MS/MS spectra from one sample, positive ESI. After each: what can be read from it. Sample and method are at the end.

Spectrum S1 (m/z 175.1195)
60.0562|0.64 70.0656|0.75 [C4H8N+ loss of C2H7N3O2] 72.0812|0.05 [C4H10N+ loss of C2H5N3O2] 84.0810|0.04 112.0871|0.08 [C5H10N3+ loss of CH5NO2] 116.0708|0.60 [C5H10NO2+ loss of CH5N3] 130.0976|0.22 [C5H12N3O+ loss of CH3NO] 157.1088|0.05 [C6H13N4O+ loss of H2O]
158.0927|0.22 [C6H12N3O2+ loss of NH3] 175.1193|1.00 [precursor]
Annotation: Putatively Arginine (C6H14N4O2, [M+H]+): N=C(N)NCCCC(N)C(=O)O. (Organic acids and derivatives > Carboxylic acids and derivatives). Retention 37 s.

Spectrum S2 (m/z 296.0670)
86.0967|0.17 [C5H12N+] 104.1072|1.00 [C5H14NO+ choline] 112.8959|0.08 164.9310|0.06 178.0247|0.04 180.9043|0.03 212.0754|0.04 236.9930|0.36 [C5H11KO6P+ loss of C3H9N]
260.0961|0.03 296.0666|0.44 [precursor]
Annotation: C8H20NO6P, seen as [M+K]+; assigned to Glycero-3-phosphocholine, C[N+](C)(C)CCOP(=O)([O-])OCC(O)CO. Likely class: Glycerophospholipids. Estimated probability 0.92. Retention 38 s.
Structure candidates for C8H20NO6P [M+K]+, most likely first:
  Glycero-3-phosphocholine, C[N+](C)(C)CCOP(=O)([O-])OCC(O)CO, p=92%
  other, p=8%

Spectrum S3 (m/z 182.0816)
87.0443|0.05 91.0544|0.07 [C7H7+ loss of C2H5NO3] 95.0493|0.03 [C6H7O+ loss of C3H5NO2] 96.0445|0.05 119.0494|0.21 [C8H7O+ loss of CH5NO2] 123.0442|0.34 [C7H7O2+ loss of C2H5NO] 136.0759|1.00 [C8H10NO+ loss of CH2O2] 147.0442|0.19 [C9H7O2+ loss of H2O + NH3]
165.0549|0.45 [C9H9O3+ loss of NH3] 182.0813|0.10 [precursor]
Annotation: [M+H]+ of Tyrosine (C9H11NO3); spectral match. NC(Cc1ccc(O)cc1)C(=O)O. Belongs to Carboxylic acids and derivatives. Retention 40 s.

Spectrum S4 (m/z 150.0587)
56.0501|0.86 [C3H6N+ loss of C2H6O2S] 61.0112|0.31 [C2H5S+ loss of C3H7NO2] 74.0240|0.04 [C2H4NO2+ loss of C3H8S] 74.0604|0.07 [C3H8NO+ loss of C2H4OS] 84.0446|0.03 [C4H6NO+ loss of CH6OS] 87.0265|0.10 [C4H7S+ loss of CH5NO2] 102.0552|0.28 [C4H8NO2+ loss of CH4S] 104.0530|1.00 [C4H10NS+ loss of CH2O2]
133.0320|0.73 [C5H9O2S+ loss of NH3] 150.0586|0.14 [precursor]
Annotation: C5H11NO2S, seen as [M+H]+. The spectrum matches Methionine, CSCCC(N)C(=O)O (MSI level 2). Class: Organic acids and derivatives > Carboxylic acids and derivatives. Retention 40 s.

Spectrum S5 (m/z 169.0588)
100.0245|0.03 110.0089|0.02 124.0372|0.05 [C4H7NNaO2+ loss of CH3NO] 128.0195|0.13 146.0302|0.02 151.0481|1.00 [C5H8N2NaO2+ loss of H2O] 151.0868|0.04 152.0321|0.43 [C5H7NNaO3+ loss of NH3]
152.0704|0.06 169.0585|0.14 [precursor]
Annotation: C5H10N2O3, seen as [M+Na]+; assigned to Glutamine, NC(=O)CCC(N)C(=O)O. Likely class: Carboxylic acids and derivatives. Estimated probability 0.92. Retention 41 s.
Structure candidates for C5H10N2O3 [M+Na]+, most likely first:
  Glutamine, NC(=O)CCC(N)C(=O)O, p=92%
  other, p=8%

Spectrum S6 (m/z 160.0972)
72.0812|0.09 [C4H10N+ loss of C3H4O3] 73.0846|0.05 79.0546|0.11 [C6H7+ loss of CH7NO3] 87.0443|0.05 [C4H7O2+ loss of C3H7NO] 98.0602|0.18 [C5H8NO+ loss of C2H6O2] 116.0473|0.11 116.0708|0.07 [C5H10NO2+ loss of C2H4O] 125.0600|0.48 [C7H9O2+ loss of H2O + NH3]
142.0866|1.00 [C7H12NO2+ loss of H2O] 160.0972|0.67 [precursor]
Annotation: Composition C7H14NO3+; not identified further. Estimated probability 0.99. Retention 42 s.

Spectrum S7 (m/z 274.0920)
84.0447|0.14 [C4H6NO+ loss of C7H10O6] 97.0286|0.63 [C5H5O2+ loss of C6H11NO5] 109.0289|0.13 [C6H5O2+ loss of C5H11NO5] 130.0502|1.00 [C5H8NO3+ loss of C6H8O4] 142.0502|0.28 [C6H8NO3+ loss of C5H8O4] 192.0655|0.22 [C10H10NO3+ loss of CH6O4] 226.0719|0.22 [C10H12NO5+ loss of CH4O2] 238.0713|0.63 [C11H12NO5+ loss of 2 H2O]
256.0815|0.26 [C11H14NO6+ loss of H2O] 274.0918|0.16 [precursor]
Annotation: Composition C11H16NO7+; not identified further. Likely class: Carboxylic acids and derivatives. Estimated probability 0.99. Retention 47 s.
Structure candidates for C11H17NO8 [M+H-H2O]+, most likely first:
  N-Fructosyl pyroglutamate, O=C(O)C1CCC(=O)N1CC1(O)OC(CO)C(O)C1O, p=12%
  O=C(O)C1CCC(=O)N1CC1(O)OCC(O)C(O)C1O, p=7%
  O=C(CN1C(=O)CCC1C(=O)O)C(O)C(O)C(O)CO, p=4%
  other, p=77%

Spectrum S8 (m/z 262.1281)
72.0812|0.48 [C4H10N+ loss of C7H10O6] 84.0810|0.18 [C5H10N+ loss of C6H10O6] 86.0967|0.17 [C5H12N+ loss of C6H8O6] 118.0864|0.35 [C5H12NO2+ loss of C6H8O4] 130.0863|0.24 [C6H12NO2+ loss of C5H8O4] 133.0609|0.35 198.1133|0.28 [C10H16NO3+ loss of CH2O2 + H2O] 216.1237|1.00 [C10H18NO4+ loss of CH2O2]
244.1183|0.73 [C11H18NO5+ loss of H2O] 262.1292|1.00 [precursor]
Annotation: Composition C11H20NO6+; not identified further. Likely class: Carboxylic acids and derivatives. Estimated probability 1.00. Retention 47 s.

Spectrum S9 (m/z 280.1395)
72.0812|0.20 [C4H10N+] 84.0811|0.07 [C5H10N+ loss of C6H12O7] 118.0865|0.22 [C5H12NO2+ loss of C6H10O5] 130.0865|0.20 [C6H12NO2+ loss of C5H10O5] 198.1129|0.13 [C10H16NO3+ loss of CH6O4] 216.1236|0.54 [C10H18NO4+ loss of CH2O2 + H2O] 234.1341|0.19 [C10H20NO5+ loss of CH2O2] 244.1184|0.54 [C11H18NO5+ loss of 2 H2O]
262.1290|1.00 [C11H20NO6+ loss of H2O] 280.1397|0.13 [precursor]
Annotation: Level 3: related to the [M+H]+ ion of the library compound, CC(C)(C)C(N)C(=O)OCC(=O)C(O)C(O)C(O)CO, with -CH2 (-14.0157 Da). So [M+H]+ of C11H21NO7. Suggests one CH2 fewer (demethylated form or lower homolog). Treat the relationship as a lead only. Retention 50 s.

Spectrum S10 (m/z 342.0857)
56.0501|0.13 [C3H6N+] 61.0112|0.03 86.0967|0.03 102.0553|0.05 [C4H8NO2+] 104.0530|0.36 [C4H10NS+] 133.0320|0.36 [C5H9O2S+] 150.0586|1.00 [C5H12NO2S+ loss of C6H8O7] 219.1130|0.03
265.0822|0.03 265.1187|0.05
Annotation: C11H20NO9S+; most likely C11H19NO9S as [M+H]+. No structure assigned. Likely class: Carboxylic acids and derivatives. Estimated probability 0.94. Retention 50 s.

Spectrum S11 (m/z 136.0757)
91.0544|1.00 [C7H7+ loss of CH3NO] 107.0493|0.02 109.0651|0.02 118.0652|0.05 [C8H8N+ loss of H2O] 119.0494|0.70 [C8H7O+ loss of NH3] 136.0760|0.96 [precursor]
Annotation: Composition C8H10NO+; not identified further. May be an in-source fragment. Estimated probability 1.00. Retention 50 s.

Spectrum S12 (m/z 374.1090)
91.0543|0.03 119.0493|0.08 [C8H7O+] 123.0442|0.13 [C7H7O2+] 136.0760|0.73 147.0443|0.10 [C9H7O2+] 165.0550|0.80 [C9H9O3+] 182.0815|1.00 [C9H12NO3+ loss of C6H8O7]
Annotation: Formula only (level 4): ion C15H20NO10+; adduct uncertain. Retention 53 s.

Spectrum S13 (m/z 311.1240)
91.0543|0.03 [C7H7+ benzyl/tropylium] 119.0494|0.09 [C8H7O+ loss of C6H12N2O5] 123.0442|0.16 [C7H7O2+ loss of C7H12N2O4] 136.0760|0.81 [C8H10NO+ tyrosine immonium] 147.0442|0.10 [C9H7O2+ loss of C5H12N2O4] 165.0550|0.87 [C9H9O3+ loss of C5H10N2O3] 182.0816|1.00 [C9H12NO3+ loss of C5H7NO3] 311.1253|0.03 [precursor]
Annotation: Level 2: Glutamyltyrosine | C14H18N2O6 | [M+H]+ | NC(CCC(=O)NC(Cc1ccc(O)cc1)C(=O)O)C(=O)O. (Organic acids and derivatives / Carboxylic acids and derivatives). Retention 53 s.

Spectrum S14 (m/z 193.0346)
68.9975|0.08 [C3HO2+ loss of C3H8O5] 87.0079|0.03 111.0079|0.11 [C5H3O3+ loss of CH6O4] 115.0028|0.04 [C4H3O4+ loss of C2H6O3] 129.0185|1.00 [C5H5O4+ loss of CH2O2 + H2O] 139.0029|0.41 147.0290|0.06 [C5H7O5+ loss of CH2O2] 152.0320|0.02
157.0135|0.33 [C6H5O5+ loss of 2 H2O]
Annotation: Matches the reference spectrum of Citric acid. Formula C6H8O7, ion [M+H]+, structure O=C(O)CC(O)(CC(=O)O)C(=O)O. Compound class: Carboxylic acids and derivatives. Retention 54 s.

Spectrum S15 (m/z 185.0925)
80.0498|0.08 [C5H6N+ loss of C3H7NO3] 84.9600|0.24 107.0606|0.37 [C6H7N2+ loss of C2H6O3] 119.0607|0.12 [C7H7N2+ loss of CH6O3] 121.0764|0.35 [C7H9N2+ loss of CH2O2 + H2O] 123.0554|0.11 [C6H7N2O+ loss of C2H6O2] 137.0711|0.10 [C7H9N2O+ loss of CH4O2] 149.0713|1.00 [C8H9N2O+ loss of 2 H2O]
167.0819|0.85 [C8H11N2O2+ loss of H2O] 185.0925|0.76 [precursor]
Annotation: Composition C8H13N2O3+; not identified further. Likely class: Diazines. Estimated probability 1.00. Retention 55 s.

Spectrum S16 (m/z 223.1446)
72.0812|0.38 [C4H10N+ loss of C8H9NO2] 107.0493|0.19 [C7H7O+ loss of C5H12N2O] 108.0446|0.02 120.0812|0.03 129.0743|0.02 136.0760|0.30 [C8H10NO+ loss of C4H9NO] 165.0555|0.02 177.0777|0.03
206.1180|1.00 [C12H16NO2+ loss of NH3] 223.1445|0.46 [precursor]
Annotation: Composition C12H19N2O2+; not identified further. Likely class: Benzene and substituted derivatives. Estimated probability 1.00. Retention 56 s.

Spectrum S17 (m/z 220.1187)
72.0449|0.08 [C3H6NO+ loss of C6H12O4] 85.0650|0.09 [C5H9O+ loss of C4H9NO4] 90.0552|1.00 [C3H8NO2+ loss of C6H10O3] 98.0238|0.08 [C4H4NO2+ loss of C5H14O3] 116.0345|0.20 [C4H6NO3+ loss of C5H12O2] 124.0761|0.12 [C7H10NO+ loss of C2H8O4] 174.1133|0.09 [C8H16NO3+ loss of CH2O2] 184.0972|0.27 [C9H14NO3+ loss of 2 H2O]
202.1078|0.43 [C9H16NO4+ loss of H2O] 220.1188|0.48 [precursor]
Annotation: Neutral formula C9H17NO5 ([M+H]+); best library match pantothenic acid, SMILES CC(C)(CO)C(O)C(=O)NCCC(=O)O. (Organic oxygen compounds / Organooxygen compounds). Retention 57 s.

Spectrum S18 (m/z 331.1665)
86.0965|0.03 120.0810|1.00 [C8H10N+] 129.1019|0.03 131.0493|0.03 136.0618|0.11 137.0667|0.10 147.0763|0.02 149.0601|0.03
166.0866|0.86 [C9H12NO2+ loss of C9H11NO2]
Annotation: Composition C18H23N2O4+; not identified further. Likely class: Carboxylic acids and derivatives. Estimated probability 1.00. Retention 57 s.

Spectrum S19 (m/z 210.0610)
111.0078|0.05 [C5H3O3+ loss of CH9NO4] 121.0650|0.05 129.0185|1.00 [C5H5O4+ loss of CH7NO3] 139.0029|0.24 147.0291|0.49 [C5H7O5+ loss of CH5NO2] 157.0135|0.44 [C6H5O5+ loss of 2 H2O + NH3] 164.0711|0.04 175.0241|0.18 [C6H7O6+ loss of H2O + NH3]
193.0347|0.04 [C6H9O7+ loss of NH3] 193.0971|0.03
Annotation: C6H8O7, seen as [M+NH4]+. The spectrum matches Citric acid, O=C(O)CC(O)(CC(=O)O)C(=O)O (MSI level 2). (Carboxylic acids and derivatives). Retention 58 s.

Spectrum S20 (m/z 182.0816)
91.0544|0.06 [C7H7+ loss of C2H5NO3] 119.0494|0.21 [C8H7O+ loss of CH5NO2] 123.0442|0.24 [C7H7O2+ loss of C2H5NO] 136.0760|1.00 [C8H10NO+ loss of CH2O2] 147.0443|0.13 [C9H7O2+ loss of H2O + NH3] 165.0549|0.36 [C9H9O3+ loss of NH3] 182.0807|0.11 [precursor]
Annotation: Tyrosine, C9H11NO3, [M+H]+, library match (level 2). SMILES C(N)(Cc1ccc(O)cc1)C(=O)O. Class: Carboxylic acids and derivatives. Retention 63 s.

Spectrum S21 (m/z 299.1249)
87.0444|0.15 [C4H7O2+] 136.0619|0.20 178.0867|0.30 [C10H12NO2+ loss of C3H7NO4] 194.0816|0.49 [C10H12NO3+ loss of C3H7NO3] 221.0925|0.46 [C11H13N2O3+ loss of C2H6O3] 222.0766|1.00 [C11H12NO4+ loss of C2H7NO2] 236.0921|0.29 [C12H14NO4+ loss of CH5NO2] 239.1030|0.48 [C11H15N2O4+ loss of C2H4O2]
246.0767|0.38 [C13H12NO4+ loss of 2 H2O + NH3] 264.0871|1.00 [C13H14NO5+ loss of H2O + NH3]
Annotation: Composition C13H19N2O6+; not identified further. Estimated probability 0.94. Retention 65 s.

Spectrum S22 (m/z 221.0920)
90.0552|0.12 [C3H8NO2+ loss of C8H5NO] 91.0583|0.07 130.0655|0.15 [C9H8N+ loss of C2H5NO3] 132.0444|0.06 [C8H6NO+ loss of C3H7NO2] 157.0766|0.06 [C10H9N2+ loss of CH2O2 + H2O] 158.0604|0.28 [C10H8NO+ loss of CH5NO2] 175.0869|1.00 [C10H11N2O+ loss of CH2O2] 203.1117|0.05
204.0663|0.12 [C11H10NO3+ loss of NH3] 221.0926|0.39 [precursor]
Annotation: Composition C11H13N2O3+; not identified further. Estimated probability 1.00. Retention 65 s.

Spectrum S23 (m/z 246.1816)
84.0811|1.00 [C5H10N+ loss of C6H14N2O3] 101.1076|0.04 [C5H13N2+ loss of C6H11NO3] 129.1025|0.25 [C6H13N2O+ loss of C5H11NO2] 130.0865|0.05 [C6H12NO2+ loss of C5H12N2O] 146.0602|0.05 147.1132|0.16 [C6H15N2O2+ loss of C5H9NO] 188.0711|0.17 229.1552|0.18 [C11H21N2O3+ loss of NH3]
246.1820|0.36 [precursor]
Annotation: Composition C11H24N3O3+; not identified further. Likely class: Carboxylic acids and derivatives. Estimated probability 1.00. Retention 69 s.

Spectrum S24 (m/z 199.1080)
105.0702|0.05 [C8H9+ loss of CH6N2O3] 121.0763|0.49 [C7H9N2+ loss of C2H6O3] 133.0762|0.10 [C8H9N2+ loss of CH6O3] 135.0919|0.33 [C8H11N2+ loss of CH2O2 + H2O] 137.0712|0.10 [C7H9N2O+ loss of C2H6O2] 145.0764|0.07 [C9H9N2+ loss of 3 H2O] 151.0871|0.08 [C8H11N2O+ loss of CH4O2] 163.0869|1.00 [C9H11N2O+ loss of 2 H2O]
181.0975|0.65 [C9H13N2O2+ loss of H2O] 199.1083|1.00 [precursor]
Annotation: C9H15N2O3+; most likely C9H14N2O3 as [M+H]+. No structure assigned. Likely class: Diazines. Estimated probability 0.99. Retention 69 s.
Structure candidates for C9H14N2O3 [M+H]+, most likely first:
  2-Methyl-3-(2',3',4'-trihydroxybutyl)pyrazine, Cc1nccnc1CC(O)C(O)CO, p=26%
  4-(6-methylpyrazin-2-yl)butane-1,2,3-triol, Cc1cncc(CC(O)C(O)CO)n1, p=22%
  other, p=52%

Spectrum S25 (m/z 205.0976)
118.0652|0.06 [C8H8N+ loss of C3H5NO2] 132.0810|0.04 [C9H10N+ loss of C2H3NO2] 144.0810|0.10 [C10H10N+ loss of CH3NO2] 146.0602|0.63 [C9H8NO+ loss of C2H5NO] 159.0919|0.08 [C10H11N2+ loss of CH2O2] 170.0603|0.04 [C11H8NO+ loss of H2O + NH3] 188.0708|1.00 [C11H10NO2+ loss of NH3] 205.0975|0.02 [precursor]
Annotation: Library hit: Tryptophan; C11H12N2O2; [M+H]+; NC(Cc1c[nH]c2ccccc12)C(=O)O. Could also be O=C(O)CNCc1c[nH]c2ccccc12. Class: Indoles and derivatives. Retention 70 s.

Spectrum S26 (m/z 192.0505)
84.0810|0.08 110.0090|0.04 111.0079|0.06 [C5H3O3+ loss of CH7NO3] 128.0196|0.17 [CH6NO6+ loss of C5H4] 139.0029|0.78 146.0601|0.18 146.0813|0.04 146.0970|0.07
157.0136|1.00 [C6H5O5+ loss of H2O + NH3] 174.0671|0.04
Annotation: Composition C6H10NO6+; not identified further. Estimated probability 1.00. Retention 70 s.
Structure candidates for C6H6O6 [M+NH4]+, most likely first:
  Aconitic acid, O=C(O)C=C(CC(=O)O)C(=O)O, p=30%
  other, p=70%

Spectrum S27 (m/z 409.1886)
144.0808|0.03 146.0602|0.18 [C9H8NO+] 188.0710|1.00 [C11H10NO2+] 205.0976|0.39 [C11H13N2O2+]
Annotation: Composition C22H25N4O4+; not identified further. Likely class: Indoles and derivatives. Estimated probability 0.99. Retention 73 s.
Structure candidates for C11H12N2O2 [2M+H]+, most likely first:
  Tryptophan, NC(Cc1c[nH]c2ccccc12)C(=O)O, p=30%
  other, p=70%

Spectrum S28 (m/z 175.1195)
60.0562|0.48 70.0656|0.58 [C4H8N+ loss of C2H7N3O2] 112.0871|0.05 [C5H10N3+ loss of CH5NO2] 116.0709|0.48 [C5H10NO2+ loss of CH5N3] 130.0977|0.21 [C5H12N3O+ loss of CH3NO] 139.0031|0.06 157.0770|0.06 158.0606|0.09
158.0928|0.18 [C6H12N3O2+ loss of NH3] 175.1196|1.00 [precursor]
Annotation: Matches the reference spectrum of Arginine. Formula C6H14N4O2, ion [M+H]+, structure NC(CCCNC(=N)N)C(=O)O. Compound class: Organic acids and derivatives > Carboxylic acids and derivatives. Retention 75 s.

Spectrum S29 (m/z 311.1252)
84.0447|0.32 [C4H6NO+] 123.0443|0.18 [C7H7O2+ loss of C7H12N2O4] 130.0502|0.14 [C5H8NO3+ loss of C9H11NO3] 136.0760|0.94 [C8H10NO+ tyrosine immonium] 147.0439|0.13 [C9H7O2+ loss of C5H12N2O4] 165.0550|1.00 [C9H9O3+ loss of C5H10N2O3] 181.0643|0.26 182.0816|0.95 [C9H12NO3+ loss of C5H7NO3]
202.0864|0.13 [C12H12NO2+ loss of C2H7NO4] 311.1249|0.23 [precursor]
Annotation: Level 2: Glutamyltyrosine | C14H18N2O6 | [M+H]+ | NC(CCC(=O)NC(Cc1ccc(O)cc1)C(=O)O)C(=O)O. (Organic acids and derivatives / Carboxylic acids and derivatives). Retention 78 s.

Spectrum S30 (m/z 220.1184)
72.0448|0.07 [C3H6NO+ loss of C6H12O4] 85.0651|0.07 [C5H9O+ loss of C4H9NO4] 90.0552|1.00 [C3H8NO2+ loss of C6H10O3] 98.0239|0.07 [C4H4NO2+ loss of C5H14O3] 103.0756|0.07 [C5H11O2+ loss of C4H7NO3] 116.0344|0.17 [C4H6NO3+ loss of C5H12O2] 124.0759|0.12 [C7H10NO+ loss of C2H8O4] 184.0972|0.24 [C9H14NO3+ loss of 2 H2O]
202.1078|0.37 [C9H16NO4+ loss of H2O] 220.1185|0.46 [precursor]
Annotation: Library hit: pantothenic acid; C9H17NO5; [M+H]+; CC(C)(CO)C(O)C(=O)NCCC(=O)O. (Organic oxygen compounds > Organooxygen compounds). Retention 79 s.

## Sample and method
Acquired on: Q Exactive
This injection: extract: methanol-water 1:1; method: reverse phase C18, positive ESI, Q Exactive; material: Fries
Project: Burger ingredients common human diet
